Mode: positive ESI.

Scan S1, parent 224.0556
VERY STRONG (70-100%) at m/z 196.0604 [C9H10NO4+ (loss of CO)],209.0320 [C9H7NO5+•].
STRONG (30-70%) at m/z 166.0497 [C8H8NO3+ (loss of C2H2O2)],177.0547,178.0524,194.0084,206.0449 [C10H8NO4+ (loss of H2O)],224.0556 [C10H10NO5+ (precursor)].
MEDIUM (10-30%) at m/z 93.0700 [C7H9+],124.0394 [C6H6NO2+],138.0550 [C7H8NO2+ (loss of C3H2O3)],143.0015,145.0284 [C9H5O2+ (loss of CH5NO3)],153.0439,154.0501 [C7H8NO3+ (loss of C3H2O2)],161.0121,164.0363,165.0568,168.0656 [C8H10NO3+ (loss of C2O2)],181.0369 [C8H7NO4+•],185.0118,197.0641,207.0508.
WEAK (0-10%) at m/z 121.0651 [C8H9O+],163.0412,166.0138 [C7H4NO4+ (loss of C3H6O)],184.0267,210.0352.
Best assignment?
Ion formula probably C10H10NO5+. Retention time: 1.8 min.

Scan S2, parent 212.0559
VERY STRONG (70-100%) at m/z 166.0500 [C8H8NO3+ (loss of CH2O2)],194.0449 [C9H8NO4+ (loss of H2O)].
MEDIUM (10-30%) at m/z 110.0601 [C6H8NO+],195.0483.
WEAK (0-10%) at m/z 84.9599,88.0757,95.0492 [C6H7O+],98.9753,122.0601 [C7H8NO+ (loss of C2H2O4)],123.0441 [C7H7O2+ (loss of C2H3NO3)],138.0549 [C7H8NO2+ (loss of C2H2O3)],140.0707,151.0263,164.0343,167.0534.
Annotation?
Composition C9H10NO5+; not identified further. Likely class: Benzoxazines. Retention time: 1.8 min.

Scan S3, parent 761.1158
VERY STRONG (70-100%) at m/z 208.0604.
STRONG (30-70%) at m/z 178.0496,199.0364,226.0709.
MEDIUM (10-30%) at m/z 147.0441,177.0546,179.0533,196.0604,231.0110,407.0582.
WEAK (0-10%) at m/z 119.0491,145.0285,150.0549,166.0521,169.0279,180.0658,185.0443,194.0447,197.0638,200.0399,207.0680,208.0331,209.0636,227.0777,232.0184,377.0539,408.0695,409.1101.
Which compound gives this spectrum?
No confident match or formula. Retention time: 1.9 min.

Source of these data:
Organism or sample type: Zea mays with Bacillus subtilis
Instrument: Q-Exactive
Preparation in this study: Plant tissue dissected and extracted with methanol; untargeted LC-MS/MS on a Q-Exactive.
Treatment: Bacillus subtilis inoculation
Extract: methanol
Material: corn plant tissue
Data set: Corn-Bacillus Interaction V
Repository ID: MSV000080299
